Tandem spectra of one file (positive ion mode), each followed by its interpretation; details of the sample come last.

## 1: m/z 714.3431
mass 56.050 | intensity 6 | id C3H6N+; mass 60.045 | intensity 3; mass 70.065 | intensity 48 | id C4H8N+; mass 72.081 | intensity 8 | id C4H10N+; mass 84.044 | intensity 9 | id C4H6NO+
mass 84.081 | intensity 62 | id C5H10N+; mass 86.096 | intensity 18 | id C5H12N+; mass 101.071 | intensity 2; mass 110.071 | intensity 13 | id C5H8N3+; mass 120.081 | intensity 100 | id C8H10N+
mass 127.086 | intensity 2; mass 129.102 | intensity 76 | id C6H13N2O+; mass 136.075 | intensity 3; mass 141.102 | intensity 3; mass 155.081 | intensity 2
mass 169.097 | intensity 3; mass 169.133 | intensity 2; mass 186.123 | intensity 17 | id C8H16N3O2+; mass 217.097 | intensity 4; mass 261.123 | intensity 5 | id C14H17N2O3+
mass 273.155 | intensity 5 | id C11H21N4O4+; mass 310.176 | intensity 4; mass 348.156 | intensity 3; mass 367.197 | intensity 3; mass 387.165 | intensity 6
mass 420.225 | intensity 2; mass 454.231 | intensity 3; mass 714.342 | intensity 40 | id precursor
Assignment: Likely formula C34H47N7O10 ([M+H]+, ion C34H48N7O10+). Class: Polypeptides. Retention time: 3.9 min.

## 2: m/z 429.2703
mass 56.050 | intensity 2; mass 58.065 | intensity 1; mass 70.065 | intensity 100 | id C4H8N+; mass 72.081 | intensity 10 | id C4H10N+; mass 74.060 | intensity 5 | id C3H8NO+
mass 84.044 | intensity 1; mass 84.081 | intensity 2; mass 86.096 | intensity 10 | id C5H12N+; mass 101.071 | intensity 6 | id C4H9N2O+; mass 104.107 | intensity 3
mass 116.070 | intensity 1; mass 128.107 | intensity 3; mass 129.102 | intensity 3; mass 173.128 | intensity 13 | id C8H17N2O2+; mass 183.149 | intensity 3
mass 184.073 | intensity 3; mass 201.123 | intensity 5 | id C9H17N2O3+; mass 215.138 | intensity 1; mass 229.154 | intensity 73 | id C11H21N2O3+
Assignment: Likely formula C20H36N4O6 ([M+H]+, ion C20H37N4O6+). Retention time: 3.9 min.
Structure candidates for C20H36N4O6 [M+H]+, most likely first: CCC(C)C(NC(=O)C1CCCN1C(=O)C(NC(=O)C(N)C(C)O)C(C)C)C(=O)O (in silico) 9%; CC(C)CC(NC(=O)C1CCCN1C(=O)C(NC(=O)C(N)C(C)O)C(C)C)C(=O)O (in silico) 3%; none of these 88%

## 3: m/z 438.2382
mass 70.065 | intensity 3; mass 72.081 | intensity 25 | id C4H10N+; mass 84.081 | intensity 1; mass 86.096 | intensity 2; mass 91.063 | intensity 1
mass 91.070 | intensity 1; mass 112.112 | intensity 3; mass 119.049 | intensity 21 | id C8H7O+; mass 120.081 | intensity 2; mass 129.138 | intensity 2 | id C7H17N2+
mass 147.044 | intensity 100 | id C9H7O2+; mass 203.117 | intensity 3 | id C12H15N2O+; mass 204.102 | intensity 47 | id C12H14NO2+; mass 218.117 | intensity 2; mass 221.128 | intensity 4 | id C12H17N2O2+
mass 274.191 | intensity 4 | id C16H24N3O+; mass 275.175 | intensity 6 | id C16H23N2O2+; mass 292.201 | intensity 29 | id C16H26N3O2+; mass 367.164 | intensity 1; mass 421.210 | intensity 3 | id C25H29N2O4+
mass 438.238 | intensity 45 | id precursor
Assignment: Tentative: Dicoumaroyl Spermidine (C25H31N3O4, [M+H]+), O=C(C=Cc1ccc(O)cc1)NCCCCNCCCNC(=O)C=Cc1ccc(O)cc1, or a close isomer. Retention time: 4.0 min.

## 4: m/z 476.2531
mass 55.054 | intensity 5 | id C4H7+; mass 56.050 | intensity 35 | id C3H6N+; mass 61.011 | intensity 18 | id C2H5S+; mass 70.065 | intensity 28 | id C4H8N+; mass 71.068 | intensity 2
mass 72.081 | intensity 70 | id C4H10N+; mass 84.081 | intensity 5 | id C5H10N+; mass 86.096 | intensity 5 | id C5H12N+; mass 91.062 | intensity 1; mass 104.053 | intensity 100 | id C4H10NS+
mass 110.096 | intensity 2; mass 129.102 | intensity 44 | id C6H13N2O+; mass 136.076 | intensity 2; mass 155.117 | intensity 2; mass 157.097 | intensity 13 | id C7H13N2O2+
mass 158.100 | intensity 10 | id C8H16NS+; mass 167.118 | intensity 1; mass 183.150 | intensity 4; mass 189.123 | intensity 15 | id C8H17N2O3+; mass 195.112 | intensity 1
mass 203.121 | intensity 18 | id C9H19N2OS+; mass 231.116 | intensity 14; mass 243.116 | intensity 14; mass 288.137 | intensity 42 | id C12H22N3O3S+; mass 320.163 | intensity 6 | id C13H26N3O4S+
mass 359.210 | intensity 6 | id C16H31N4O3S+; mass 387.205 | intensity 8 | id C17H31N4O4S+; mass 453.744 | intensity 1
Assignment: Likely formula C20H37N5O6S ([M+H]+, ion C20H38N5O6S+). Retention time: 4.0 min.

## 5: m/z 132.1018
mass 69.070 | intensity 4; mass 72.044 | intensity 18 | id C3H6NO+; mass 86.096 | intensity 100 | id C5H12N+; mass 88.004 | intensity 1; mass 97.010 | intensity 2
mass 132.102 | intensity 2 | id precursor
Assignment: Likely formula C6H13NO2 ([M+H]+, ion C6H14NO2+). Class: Carboxylic acids and derivatives. Retention time: 4.0 min.
Structure candidates for C6H13NO2 [M+H]+, most likely first: Leucine, CC(C)CC(N)C(=O)O 32%; Norleucine, CCCCC(N)C(=O)O 9%; Isoleucine, CCC(C)C(N)C(=O)O 3%; none of these 56%

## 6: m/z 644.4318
mass 56.050 | intensity 5 | id C3H6N+; mass 70.065 | intensity 33 | id C4H8N+; mass 72.081 | intensity 13 | id C4H10N+; mass 74.060 | intensity 5 | id C3H8NO+; mass 75.055 | intensity 5 | id C2H7N2O+
mass 84.044 | intensity 7 | id C4H6NO+; mass 84.081 | intensity 47 | id C5H10N+; mass 86.096 | intensity 100 | id C5H12N+; mass 101.071 | intensity 2; mass 102.055 | intensity 4
mass 110.071 | intensity 3; mass 129.102 | intensity 24 | id C6H13N2O+; mass 130.086 | intensity 12 | id C6H12NO2+; mass 143.118 | intensity 28 | id C7H15N2O+; mass 147.113 | intensity 13 | id C6H15N2O2+
mass 171.112 | intensity 11 | id C8H15N2O2+; mass 183.149 | intensity 4; mass 187.144 | intensity 11 | id C9H19N2O2+; mass 197.128 | intensity 7 | id C10H17N2O2+; mass 199.108 | intensity 2
mass 215.139 | intensity 4; mass 227.103 | intensity 3; mass 260.197 | intensity 3; mass 361.243 | intensity 3; mass 367.233 | intensity 3
mass 385.243 | intensity 4; mass 480.319 | intensity 3; mass 644.435 | intensity 60 | id precursor
Assignment: Likely formula C30H57N7O8 ([M+H]+, ion C30H58N7O8+). Class: Carboxylic acids and derivatives. Retention time: 4.1 min.

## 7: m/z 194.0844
mass 58.065 | intensity 1; mass 72.044 | intensity 95 | id C3H6NO+; mass 88.021 | intensity 20 | id C3H6NS+; mass 89.059 | intensity 7 | id C4H9O2+; mass 106.032 | intensity 29 | id C3H8NOS+
mass 107.048 | intensity 1; mass 132.048 | intensity 100 | id C5H10NOS+; mass 135.044 | intensity 4
Assignment: Likely formula C7H15NO3S ([M+H]+, ion C7H16NO3S+). Retention time: 4.1 min.
Structure candidates for C7H15NO3S [M+H]+, most likely first: CN(C)C(=S)OCCOCCO (in silico) 10%; CC(OCCO)SC(=O)N(C)C (in silico) 3%; none of these 87%

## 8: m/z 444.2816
mass 69.070 | intensity 4; mass 70.065 | intensity 6 | id C4H8N+; mass 83.060 | intensity 45 | id C4H7N2+; mass 84.044 | intensity 53 | id C4H6NO+; mass 86.096 | intensity 100 | id C5H12N+
mass 101.071 | intensity 14 | id C4H9N2O+; mass 107.049 | intensity 6 | id C7H7O+; mass 113.071 | intensity 6 | id C5H9N2O+; mass 129.066 | intensity 19 | id C5H9N2O2+; mass 132.102 | intensity 26 | id C6H14NO2+
mass 141.065 | intensity 9 | id C6H9N2O2+; mass 152.107 | intensity 11 | id C9H14NO+; mass 157.133 | intensity 9 | id C8H17N2O+; mass 169.133 | intensity 7 | id C9H17N2O+; mass 185.128 | intensity 4
mass 196.144 | intensity 52 | id C10H18N3O+; mass 197.128 | intensity 33 | id C10H17N2O2+; mass 203.139 | intensity 28 | id C9H19N2O3+; mass 214.155 | intensity 35 | id C10H20N3O2+; mass 224.139 | intensity 19 | id C11H18N3O2+
mass 225.123 | intensity 9 | id C11H17N2O3+; mass 242.149 | intensity 32 | id C11H20N3O3+; mass 268.165 | intensity 6 | id C13H22N3O3+; mass 295.176 | intensity 6 | id C14H23N4O3+; mass 296.160 | intensity 9 | id C14H22N3O4+
mass 313.187 | intensity 22 | id C14H25N4O4+; mass 426.269 | intensity 39 | id C20H36N5O5+; mass 444.281 | intensity 5 | id precursor
Assignment: Likely formula C20H37N5O6 ([M+H]+, ion C20H38N5O6+). Retention time: 4.1 min.

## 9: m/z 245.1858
mass 55.054 | intensity 12 | id C4H7+; mass 72.081 | intensity 100 | id C4H10N+; mass 86.096 | intensity 40 | id C5H12N+; mass 132.102 | intensity 1; mass 146.117 | intensity 42 | id C7H16NO2+
mass 185.165 | intensity 3; mass 245.185 | intensity 7 | id precursor
Assignment: Likely formula C12H24N2O3 ([M+H]+, ion C12H25N2O3+). Class: Carboxylic acids and derivatives. Retention time: 4.1 min.

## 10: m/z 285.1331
mass 53.039 | intensity 2; mass 55.018 | intensity 6 | id C3H3O+; mass 55.054 | intensity 12 | id C4H7+; mass 57.034 | intensity 11 | id C3H5O+; mass 61.028 | intensity 8 | id C2H5O2+
mass 67.054 | intensity 1; mass 69.033 | intensity 100 | id C4H5O+; mass 71.049 | intensity 7 | id C4H7O+; mass 73.028 | intensity 3; mass 81.033 | intensity 5 | id C5H5O+
mass 83.049 | intensity 31 | id C5H7O+; mass 85.028 | intensity 29 | id C4H5O2+; mass 86.096 | intensity 6; mass 87.044 | intensity 8 | id C4H7O2+; mass 91.039 | intensity 2
mass 91.067 | intensity 5; mass 93.070 | intensity 30 | id C7H9+; mass 95.049 | intensity 3; mass 99.044 | intensity 7 | id C5H7O2+; mass 103.039 | intensity 10 | id C4H7O3+
mass 105.070 | intensity 4; mass 111.044 | intensity 24 | id C6H7O2+; mass 117.054 | intensity 2; mass 121.065 | intensity 39 | id C8H9O+; mass 129.054 | intensity 44 | id C6H9O3+
mass 147.065 | intensity 19 | id C6H11O4+; mass 165.076 | intensity 15 | id C6H13O5+; mass 279.952 | intensity 1
Assignment: Likely formula C14H20O6 ([M+H]+, ion C14H21O6+). Retention time: 4.2 min.
Structure candidates for C14H20O6 [M+H]+, most likely first: Cc1ccc(C2OCC(O)C(C(O)C(O)CO)O2)cc1 11%; Cc1ccc(C2OC(CO)C(O)C(C(O)CO)O2)cc1 9%; OCC(O)C1OCc2ccccc2COC1C(O)CO 6%; none of these 74%

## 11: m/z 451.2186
mass 70.065 | intensity 1; mass 86.096 | intensity 21 | id C5H12N+; mass 103.054 | intensity 3; mass 120.081 | intensity 100 | id C8H10N+; mass 143.118 | intensity 12 | id C7H15N2O+
mass 171.112 | intensity 5 | id C8H15N2O2+; mass 273.159 | intensity 1; mass 281.113 | intensity 20 | id C13H17N2O5+; mass 318.181 | intensity 2; mass 433.207 | intensity 1
Assignment: Likely formula C21H30N4O7 ([M+H]+, ion C21H31N4O7+). Class: Polypeptides. Retention time: 4.2 min.

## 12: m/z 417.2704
mass 69.070 | intensity 2; mass 70.065 | intensity 4; mass 74.060 | intensity 4; mass 75.055 | intensity 3; mass 86.096 | intensity 100 | id C5H12N+
mass 109.992 | intensity 1; mass 116.071 | intensity 4 | id C5H10NO2+; mass 127.050 | intensity 2; mass 132.101 | intensity 2; mass 134.081 | intensity 11 | id C5H12NO3+
mass 143.118 | intensity 24 | id C7H15N2O+; mass 144.066 | intensity 3; mass 145.097 | intensity 2; mass 171.112 | intensity 13 | id C8H15N2O2+; mass 229.119 | intensity 2
mass 229.154 | intensity 7 | id C11H21N2O3+; mass 239.174 | intensity 2; mass 245.184 | intensity 2; mass 247.128 | intensity 3; mass 247.165 | intensity 6 | id C11H23N2O4+
mass 258.145 | intensity 2; mass 284.196 | intensity 5 | id C14H26N3O3+; mass 286.141 | intensity 3; mass 399.258 | intensity 4 | id C19H35N4O5+
Assignment: Likely formula C19H36N4O6 ([M+H]+, ion C19H37N4O6+). Retention time: 4.2 min.

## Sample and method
Sample origin: Mus musculus
Mass spectrometer: Q Exactive
Sample metadata: material: ileum; extract: 70% methanol
Dataset: BAAT knockout mouse metabolome
Keywords: Mouse, bile acid, BAAT
